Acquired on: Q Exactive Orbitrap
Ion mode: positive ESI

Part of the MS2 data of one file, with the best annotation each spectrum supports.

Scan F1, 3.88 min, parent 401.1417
131.049|1 "C9H7O+"
203.053|9 "C6H12NaO6+"
203.069|3 "C10H12NaO3+"
221.078|19 "C10H14NaO4+"
401.142|100 "C16H26NaO10+ (precursor)"
Likely formula C16H26O10 ([M+Na]+, ion C16H26NaO10+).

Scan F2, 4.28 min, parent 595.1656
287.055|100 "C15H11O6+"
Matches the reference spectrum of Cyanidin-3-O-rutinoside. Formula C27H31O15, ion [M]+, structure CC1OC(OCC2OC(Oc3cc4c(O)cc(O)cc4[o+]c3-c3ccc(O)c(O)c3)C(O)C(O)C2O)C(O)C(O)C1O. Isomers are not excluded.

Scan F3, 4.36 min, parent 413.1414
120.066|10 "C4H10NO3+"
136.062|100
162.041|67
281.099|56
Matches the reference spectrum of N6-Threonylcarbamoyladenosine. Formula C15H20N6O8, ion [M+H]+, structure CC(O)C(NC(=O)Nc1ncnc2c1ncn2C1OC(CO)C(O)C1O)C(=O)O.

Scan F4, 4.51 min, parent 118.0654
65.039|9 "C5H5+"
72.081|9
90.043|4
91.055|87 "C7H7+"
95.050|17
105.045|8
118.065|100 "C8H8N+ (precursor)"
The ion is C8H8N+.

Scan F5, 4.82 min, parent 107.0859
65.039|12 "C5H5+"
79.055|26 "C6H7+"
80.050|4
91.055|100 "C7H7+"
95.050|5
105.070|27
107.086|31 "C8H11+ (precursor)"
The ion is C8H11+.
Chance of each structure for C8H12O [M+H-H2O]+: 2,5-dimethylcyclohexa-2,4-dien-1-ol, CC1=CC=C(C)C(O)C1, p=0.07; 1,5-dimethylcyclohexa-2,4-dien-1-ol, CC1=CC=CC(C)(O)C1, p=0.06; 1,4-dimethylcyclohexa-2,4-dien-1-ol, CC1=CCC(C)(O)C=C1, p=0.05; something else, p=0.82

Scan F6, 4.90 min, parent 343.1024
65.039|6 "C5H5+"
95.086|5 "C7H11+"
123.081|5 "C8H11O+"
140.047|4
151.039|18 "C8H7O3+"
171.065|7 "C8H11O4+"
181.049|100 "C9H9O4+"
The ion is C15H19O9+.

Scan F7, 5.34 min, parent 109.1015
55.055|10 "C4H7+"
65.039|5 "C5H5+"
67.055|100 "C5H7+"
69.071|6 "C5H9+"
79.055|11 "C6H7+"
81.034|5
81.071|32 "C6H9+"
109.102|40 "C8H13+ (precursor)"
The ion is C8H13+.

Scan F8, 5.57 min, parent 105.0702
53.039|5 "C4H5+"
77.039|10 "C6H5+"
79.055|53 "C6H7+"
95.050|27
103.055|36
105.070|100 "C8H9+ (precursor)"
The ion is C8H9+.
